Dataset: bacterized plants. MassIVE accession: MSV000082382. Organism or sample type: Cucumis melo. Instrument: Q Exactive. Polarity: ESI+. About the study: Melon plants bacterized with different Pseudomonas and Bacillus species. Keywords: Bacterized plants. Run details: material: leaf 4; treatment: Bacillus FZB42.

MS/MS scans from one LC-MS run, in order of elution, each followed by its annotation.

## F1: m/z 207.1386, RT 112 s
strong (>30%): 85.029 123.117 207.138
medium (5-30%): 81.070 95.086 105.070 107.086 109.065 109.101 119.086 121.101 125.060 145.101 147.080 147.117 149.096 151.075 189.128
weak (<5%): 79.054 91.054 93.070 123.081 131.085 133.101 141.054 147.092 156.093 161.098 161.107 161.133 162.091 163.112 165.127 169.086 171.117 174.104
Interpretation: The ion is C13H19O2+. Estimated probability 0.92.
Peak assignments: 81.070 C6H9+ (C7H10O2 lost); 85.029 C4H5O2+ (C9H14 lost); 93.070 C7H9+ (C6H10O2 lost); 95.086 C7H11+ (C6H8O2 lost); 105.070 C8H9+ (C5H10O2 lost); 107.086 C8H11+ (C5H8O2 lost); 109.065 C7H9O+ (C6H10O lost); 109.101 C8H13+ (C5H6O2 lost); 119.086 C9H11+ (C4H8O2 lost); 121.101 C9H13+ (C4H6O2 lost); 123.081 C8H11O+ (C5H8O lost); 123.117 C9H15+ (C4H4O2 lost); 125.060 C7H9O2+ (C6H10 lost); 145.101 C11H13+ (C2H6O2 lost); 147.080 C10H11O+ (C3H8O lost); 147.117 C11H15+ (C2H4O2 lost); 149.096 C10H13O+ (C3H6O lost); 151.075 C9H11O2+ (C4H8 lost); 161.133 C12H17+ (CH2O2 lost); 165.127 C11H17O+ (C2H2O lost); 171.117 C13H15+ (2 H2O lost); 189.128 C13H17O+ (H2O lost); 207.138 precursor

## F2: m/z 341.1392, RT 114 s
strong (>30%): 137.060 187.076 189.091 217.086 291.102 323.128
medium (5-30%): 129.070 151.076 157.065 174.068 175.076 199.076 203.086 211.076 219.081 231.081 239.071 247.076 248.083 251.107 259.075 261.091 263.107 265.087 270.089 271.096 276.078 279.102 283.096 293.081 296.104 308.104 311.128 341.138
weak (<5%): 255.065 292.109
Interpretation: The ion is C20H21O5+. Estimated probability 1.00.
Peak assignments: 129.070 C10H9+; 137.060 C8H9O2+; 151.076 C9H11O2+ (C11H10O3 lost); 157.065 C11H9O+ (C9H12O4 lost); 174.068 C11H10O2+•; 175.076 C11H11O2+ (C9H10O3 lost); 187.076 C12H11O2+ (C8H10O3 lost); 189.091 C12H13O2+ (C8H8O3 lost); 199.076 C13H11O2+ (C7H10O3 lost); 203.086 C16H11+ (C4H10O5 lost); 211.076 C14H11O2+ (C6H10O3 lost); 217.086 C13H13O3+ (C7H8O2 lost); 219.081 C16H11O+ (C4H10O4 lost); 231.081 C17H11O+ (C3H10O4 lost); 239.071 C15H11O3+ (C5H10O2 lost); 247.076 C17H11O2+ (C3H10O3 lost); 248.083 C17H12O2+•; 251.107 C17H15O2+ (C3H6O3 lost); 255.065 C15H11O4+ (C5H10O lost); 259.075 C18H11O2+ (C2H10O3 lost); 261.091 C18H13O2+ (C2H8O3 lost); 263.107 C18H15O2+ (C2H6O3 lost); 265.087 C17H13O3+ (C3H8O2 lost); 270.089 C16H14O4+•; 271.096 C16H15O4+ (C4H6O lost); 276.078 C18H12O3+•; 279.102 C18H15O3+ (C2H6O2 lost); 283.096 C17H15O4+ (C3H6O lost); 291.102 C19H15O3+ (CH6O2 lost); 293.081 C18H13O4+ (C2H8O lost); 296.104 C18H16O4+•; 311.128 C19H19O4+ (CH2O lost); 323.128 C20H19O4+ (H2O lost); 341.138 precursor

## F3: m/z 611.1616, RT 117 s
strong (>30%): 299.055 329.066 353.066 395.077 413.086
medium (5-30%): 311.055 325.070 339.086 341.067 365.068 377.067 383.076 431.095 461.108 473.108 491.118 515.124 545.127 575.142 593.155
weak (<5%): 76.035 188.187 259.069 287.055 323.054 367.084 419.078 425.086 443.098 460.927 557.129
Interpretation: Level 3: related to the [M+H]+ ion of Neomangiferin, O=c1c2cc(OC3OC(CO)C(O)C(O)C3O)c(O)cc2oc2cc(O)c(C3OC(CO)C(O)C(O)C3O)c(O)c12, with +C2H2 (+26.0157 Da). Ion C27H31O16+, neutral C27H30O16. Suggests C2H2 more (two carbons and a double bond). Treat the relationship as a lead only.
Peak assignments: 287.055 C15H11O6+; 299.055 C16H11O6+; 311.055 C17H11O6+; 323.054 C18H11O6+; 325.070 C18H13O6+; 329.066 C17H13O7+; 339.086 C19H15O6+; 341.067 C18H13O7+; 353.066 C19H13O7+; 383.076 C20H15O8+; 413.086 C21H17O9+ (C6H14O7 lost); 431.095 C21H19O10+ (C6H12O6 lost); 461.108 C22H21O11+ (C5H10O5 lost); 473.108 C23H21O11+ (C4H10O5 lost); 491.118 C23H23O12+ (C4H8O4 lost); 545.127 C26H25O13+ (CH6O3 lost); 557.129 C27H25O13+ (3 H2O lost); 575.142 C27H27O14+ (2 H2O lost)

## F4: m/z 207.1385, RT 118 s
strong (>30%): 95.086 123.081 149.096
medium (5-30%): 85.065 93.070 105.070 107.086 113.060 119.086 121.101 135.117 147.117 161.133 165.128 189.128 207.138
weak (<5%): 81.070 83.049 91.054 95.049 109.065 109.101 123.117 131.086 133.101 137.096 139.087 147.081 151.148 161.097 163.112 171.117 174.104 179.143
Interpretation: The ion is C13H19O2+. Estimated probability 1.00.
Peak assignments: 85.065 C5H9O+ (C8H10O lost); 93.070 C7H9+ (C6H10O2 lost); 95.086 C7H11+ (C6H8O2 lost); 105.070 C8H9+ (C5H10O2 lost); 107.086 C8H11+ (C5H8O2 lost); 113.060 C6H9O2+ (C7H10 lost); 119.086 C9H11+ (C4H8O2 lost); 121.101 C9H13+ (C4H6O2 lost); 123.081 C8H11O+ (C5H8O lost); 123.117 C9H15+ (C4H4O2 lost); 133.101 C10H13+ (C3H6O2 lost); 135.117 C10H15+ (C3H4O2 lost); 147.081 C10H11O+ (C3H8O lost); 147.117 C11H15+ (C2H4O2 lost); 149.096 C10H13O+ (C3H6O lost); 151.148 C11H19+ (C2O2 lost); 161.133 C12H17+ (CH2O2 lost); 165.128 C11H17O+ (C2H2O lost); 189.128 C13H17O+ (H2O lost); 207.138 precursor

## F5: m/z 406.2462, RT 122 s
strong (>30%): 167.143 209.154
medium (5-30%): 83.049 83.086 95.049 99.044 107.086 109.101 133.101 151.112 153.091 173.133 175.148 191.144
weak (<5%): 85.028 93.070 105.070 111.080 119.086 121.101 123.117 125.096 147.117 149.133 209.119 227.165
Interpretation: C19H36NO8+; most likely C19H32O8 as [M+NH4]+. No structure assigned. Estimated probability 0.96.
Peak assignments: 83.049 C5H7O+; 83.086 C6H11+; 85.028 C4H5O2+; 95.049 C6H7O+; 99.044 C5H7O2+; 107.086 C8H11+; 109.101 C8H13+; 133.101 C10H13+; 147.117 C11H15+; 151.112 C10H15O+; 153.091 C9H13O2+; 167.143 C11H19O+; 173.133 C13H17+; 175.148 C13H19+; 191.144 C13H19O+; 209.154 C13H21O2+ (C6H15NO6 lost)
